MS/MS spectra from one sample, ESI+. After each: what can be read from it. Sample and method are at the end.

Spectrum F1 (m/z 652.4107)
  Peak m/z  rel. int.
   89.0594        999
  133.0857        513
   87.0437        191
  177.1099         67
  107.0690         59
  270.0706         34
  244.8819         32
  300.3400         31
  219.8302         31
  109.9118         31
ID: The ion is C28H62NO15+. Another ion of the same compound would help confirm this. Confidence 0.91. tR 438 s.
Assigned peaks: 87.0437 = C4H7O2+; 89.0594 = C4H9O2+; 107.0690 = C4H11O3+; 133.0857 = C6H13O3+

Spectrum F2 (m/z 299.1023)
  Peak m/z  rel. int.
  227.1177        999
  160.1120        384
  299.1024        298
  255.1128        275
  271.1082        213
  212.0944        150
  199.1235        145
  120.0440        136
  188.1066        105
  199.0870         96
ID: Tentative composition C16H15N2O4+. Confidence 0.56. tR 751 s.
Assigned peaks: 120.0440 = C7H6NO+; 199.0870 = C12H11N2O+; 199.1235 = C13H15N2+ (loss of C3O4); 212.0944 = C13H12N2O+•; 227.1177 = C14H15N2O+ (loss of C2O3); 255.1128 = C15H15N2O2+ (loss of CO2); 299.1024 = precursor

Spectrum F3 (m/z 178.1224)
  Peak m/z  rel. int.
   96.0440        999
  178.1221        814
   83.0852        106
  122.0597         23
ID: The ion is C11H16NO+. Confidence 1.00. tR 783 s.
Assigned peaks: 83.0852 = C6H11+ (loss of C5H5NO); 96.0440 = C5H6NO+ (loss of C6H10); 178.1221 = precursor

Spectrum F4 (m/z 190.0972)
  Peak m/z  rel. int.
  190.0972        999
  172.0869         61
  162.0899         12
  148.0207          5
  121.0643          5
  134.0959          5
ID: The ion is C10H12N3O+. Confidence 1.00. tR 649 s.
Assigned peaks: 121.0643 = C8H9O+ (loss of C2H3N3); 134.0959 = C9H12N+ (loss of CN2O); 172.0869 = C10H10N3+ (loss of H2O); 190.0972 = precursor

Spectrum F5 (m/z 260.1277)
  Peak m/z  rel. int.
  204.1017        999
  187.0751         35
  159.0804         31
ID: Ion C15H18NO3+, likely [M+H]+ of C15H17NO3; structure open. Confidence 0.98. tR 727 s.
Assigned peaks: 204.1017 = C12H14NO2+ (loss of C3H4O)

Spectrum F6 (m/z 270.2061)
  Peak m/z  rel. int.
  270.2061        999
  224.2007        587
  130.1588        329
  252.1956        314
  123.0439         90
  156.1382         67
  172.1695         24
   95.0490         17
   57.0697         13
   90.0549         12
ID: Ion C15H28NO3+, likely [M+H]+ of C15H27NO3; structure open. Confidence 0.96. tR 846 s.
Assigned peaks: 123.0439 = C7H7O2+; 130.1588 = C8H20N+; 156.1382 = C9H18NO+; 172.1695 = C10H22NO+ (loss of C5H6O2); 224.2007 = C14H26NO+ (loss of CH2O2); 252.1956 = C15H26NO2+ (loss of H2O); 270.2061 = precursor

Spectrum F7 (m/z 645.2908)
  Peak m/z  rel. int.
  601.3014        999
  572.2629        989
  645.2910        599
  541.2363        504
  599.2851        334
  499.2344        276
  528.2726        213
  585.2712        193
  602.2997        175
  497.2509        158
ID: Ion C35H41N4O8+, likely [M+H]+ of C35H40N4O8; structure open. Class: Tetrapyrroles and derivatives. Confidence 0.91. tR 675 s.
Assigned peaks: 499.2344 = C31H33NO5+•; 528.2726 = C33H38NO5+; 572.2629 = C34H38NO7+ (loss of CH3N3O); 599.2851 = C34H39N4O6+ (loss of CH2O2); 601.3014 = C34H41N4O6+ (loss of CO2); 645.2910 = precursor

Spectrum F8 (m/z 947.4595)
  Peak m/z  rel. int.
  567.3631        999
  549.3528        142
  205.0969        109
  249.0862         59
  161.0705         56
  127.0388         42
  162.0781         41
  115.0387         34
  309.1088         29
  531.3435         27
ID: No confident match or formula. tR 871 s.

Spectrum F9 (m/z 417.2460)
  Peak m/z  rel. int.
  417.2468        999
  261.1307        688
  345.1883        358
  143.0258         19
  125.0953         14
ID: Ion C19H38NaO8+, likely [M+Na]+ of C19H38O8; structure open. Confidence 0.93. tR 671 s.
Assigned peaks: 261.1307 = C10H22NaO6+; 345.1883 = C15H30NaO7+ (loss of C4H8O); 417.2468 = precursor

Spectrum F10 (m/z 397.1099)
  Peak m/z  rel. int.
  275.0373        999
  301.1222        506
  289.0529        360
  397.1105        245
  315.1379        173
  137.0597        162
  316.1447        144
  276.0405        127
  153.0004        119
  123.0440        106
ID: The ion is C22H21O5S+. Confidence 0.93. tR 824 s.
Assigned peaks: 123.0440 = C7H7O2+; 137.0597 = C8H9O2+; 153.0004 = C7H5O2S+; 275.0373 = C14H11O4S+; 289.0529 = C15H13O4S+; 301.1222 = C21H17O2+ (loss of CH4O3S); 315.1379 = C22H19O2+ (loss of H2O3S); 316.1447 = C22H20O2+•; 397.1105 = precursor

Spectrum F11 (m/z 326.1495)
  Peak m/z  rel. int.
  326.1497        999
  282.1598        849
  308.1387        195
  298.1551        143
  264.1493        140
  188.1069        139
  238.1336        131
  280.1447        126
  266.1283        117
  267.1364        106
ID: Ion C18H20N3O3+, likely [M+H]+ of C18H19N3O3; structure open. Confidence 0.95. tR 726 s.
Assigned peaks: 188.1069 = C12H14NO+; 238.1336 = C15H16N3+ (loss of C3H4O3); 264.1493 = C17H18N3+ (loss of CH2O3); 266.1283 = C16H16N3O+ (loss of C2H4O2); 280.1447 = C17H18N3O+ (loss of CH2O2); 282.1598 = C17H20N3O+ (loss of CO2); 298.1551 = C17H20N3O2+ (loss of CO); 308.1387 = C18H18N3O2+ (loss of H2O); 326.1497 = precursor

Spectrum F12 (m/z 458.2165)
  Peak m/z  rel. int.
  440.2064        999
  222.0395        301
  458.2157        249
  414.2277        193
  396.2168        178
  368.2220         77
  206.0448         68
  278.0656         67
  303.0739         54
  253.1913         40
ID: Ion C25H32NO7+, likely [M+H]+ of C25H31NO7; structure open. Confidence 0.77. tR 715 s.
Assigned peaks: 206.0448 = C10H8NO4+; 222.0395 = C10H8NO5+; 278.0656 = C13H12NO6+; 368.2220 = C23H30NO3+ (loss of C2H2O4); 396.2168 = C24H30NO4+ (loss of CH2O3); 414.2277 = C24H32NO5+ (loss of CO2); 440.2064 = C25H30NO6+ (loss of H2O); 458.2157 = precursor
Chance of each structure for C25H31NO7 [M+H]+: 0.34 Thallusin, CC1(C)CCCC2(C)C1CCC1(C)OC(C(=O)O)=C(c3ccc(C(=O)O)nc3C(=O)O)CC12; 0.66 something else

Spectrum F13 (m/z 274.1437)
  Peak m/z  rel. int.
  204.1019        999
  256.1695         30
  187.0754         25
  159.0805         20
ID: The ion is C16H20NO3+. Confidence 0.99. tR 822 s.
Assigned peaks: 204.1019 = C12H14NO2+ (loss of C4H6O)

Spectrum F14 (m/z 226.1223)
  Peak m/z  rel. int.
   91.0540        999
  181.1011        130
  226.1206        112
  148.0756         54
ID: The ion is C15H16NO+. Confidence 1.00. tR 863 s.
Assigned peaks: 91.0540 = C7H7+; 148.0756 = C9H10NO+ (loss of C6H6); 181.1011 = C14H13+ (loss of CH3NO); 226.1206 = precursor

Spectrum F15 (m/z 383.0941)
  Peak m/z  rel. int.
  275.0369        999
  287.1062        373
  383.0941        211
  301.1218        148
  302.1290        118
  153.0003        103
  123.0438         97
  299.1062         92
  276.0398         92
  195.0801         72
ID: The ion is C21H19O5S+. Class: Benzene and substituted derivatives. Confidence 0.96. tR 641 s.
Assigned peaks: 123.0438 = C7H7O2+; 153.0003 = C7H5O2S+; 195.0801 = C14H11O+; 275.0369 = C14H11O4S+; 287.1062 = C20H15O2+ (loss of CH4O3S); 299.1062 = C21H15O2+ (loss of H4O3S); 301.1218 = C21H17O2+ (loss of H2O3S); 302.1290 = C21H18O2+•; 383.0941 = precursor

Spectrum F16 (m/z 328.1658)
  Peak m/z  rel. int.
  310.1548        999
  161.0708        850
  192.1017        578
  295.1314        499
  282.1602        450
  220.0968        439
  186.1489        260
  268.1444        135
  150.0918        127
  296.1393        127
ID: Ion C18H22N3O3+, likely [M+H]+ of C18H21N3O3; structure open. Confidence 0.95. tR 663 s.
Assigned peaks: 150.0918 = C9H12NO+; 161.0708 = C9H9N2O+; 192.1017 = C11H14NO2+; 220.0968 = C12H14NO3+; 268.1444 = C16H18N3O+ (loss of C2H4O2); 282.1602 = C17H20N3O+ (loss of CH2O2); 295.1314 = C17H17N3O2+•; 296.1393 = C17H18N3O2+ (loss of CH4O); 310.1548 = C18H20N3O2+ (loss of H2O)

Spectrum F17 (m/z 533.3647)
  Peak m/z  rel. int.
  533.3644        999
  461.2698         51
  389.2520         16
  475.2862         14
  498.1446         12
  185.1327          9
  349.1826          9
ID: Ion C26H54NaO9+, likely [M+Na]+ of C26H54O9; structure open. Another ion of the same compound would help confirm this. Confidence 0.92. tR 869 s.
Assigned peaks: 185.1327 = C14H17+; 349.1826 = C14H30NaO8+; 461.2698 = C21H42NaO9+ (loss of C5H12); 475.2862 = C22H44NaO9+ (loss of C4H10); 533.3644 = precursor

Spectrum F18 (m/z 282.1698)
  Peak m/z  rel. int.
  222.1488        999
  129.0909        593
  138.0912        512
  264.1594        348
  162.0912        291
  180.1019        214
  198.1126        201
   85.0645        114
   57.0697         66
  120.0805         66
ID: Ion C15H24NO4+, likely [M+H]+ of C15H23NO4; structure open. Confidence 0.99. tR 739 s.
Assigned peaks: 57.0697 = C4H9+; 85.0645 = C5H9O+; 120.0805 = C8H10N+; 129.0909 = C7H13O2+; 138.0912 = C8H12NO+; 162.0912 = C10H12NO+; 180.1019 = C10H14NO2+; 198.1126 = C10H16NO3+ (loss of C5H8O); 222.1488 = C13H20NO2+ (loss of C2H4O2); 264.1594 = C15H22NO3+ (loss of H2O)

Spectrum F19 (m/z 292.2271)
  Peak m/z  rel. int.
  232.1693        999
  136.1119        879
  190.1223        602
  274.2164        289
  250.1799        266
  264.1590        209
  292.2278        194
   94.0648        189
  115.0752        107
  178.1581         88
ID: Ion C18H30NO2+, likely [M+H]+ of C18H29NO2; structure open. Confidence 0.99. tR 799 s.
Assigned peaks: 94.0648 = C6H8N+; 115.0752 = C6H11O2+; 136.1119 = C9H14N+; 178.1581 = C12H20N+; 190.1223 = C12H16NO+; 232.1693 = C15H22NO+ (loss of C3H8O); 250.1799 = C15H24NO2+ (loss of C3H6); 274.2164 = C18H28NO+ (loss of H2O); 292.2278 = precursor
Chance of each structure for C18H29NO2 [M+H]+: 0.15 CC(C)c1cccc(C(C)C)c1NC(=O)CCCCCO (in silico); 0.85 something else

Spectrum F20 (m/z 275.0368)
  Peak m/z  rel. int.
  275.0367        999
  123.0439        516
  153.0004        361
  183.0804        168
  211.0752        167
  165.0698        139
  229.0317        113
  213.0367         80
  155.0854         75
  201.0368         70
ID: The ion is C14H11O4S+. Confidence 0.99. tR 623 s.
Assigned peaks: 123.0439 = C7H7O2+; 153.0004 = C7H5O2S+; 155.0854 = C12H11+; 165.0698 = C13H9+; 183.0804 = C13H11O+ (loss of CO3S); 201.0368 = C12H9OS+ (loss of C2H2O3); 211.0752 = C14H11O2+ (loss of O2S); 213.0367 = C13H9OS+ (loss of CH2O3); 229.0317 = C13H9O2S+ (loss of CH2O2); 275.0367 = precursor

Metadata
Source given for the study: environmental samples
Acquired on: Q Exactive
Preparation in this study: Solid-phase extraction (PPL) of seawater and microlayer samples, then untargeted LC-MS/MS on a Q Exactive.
Setting: seaspray mesocosm
Extract: solid-phase extraction (PPL)
Material: dissolved organic matter
Project: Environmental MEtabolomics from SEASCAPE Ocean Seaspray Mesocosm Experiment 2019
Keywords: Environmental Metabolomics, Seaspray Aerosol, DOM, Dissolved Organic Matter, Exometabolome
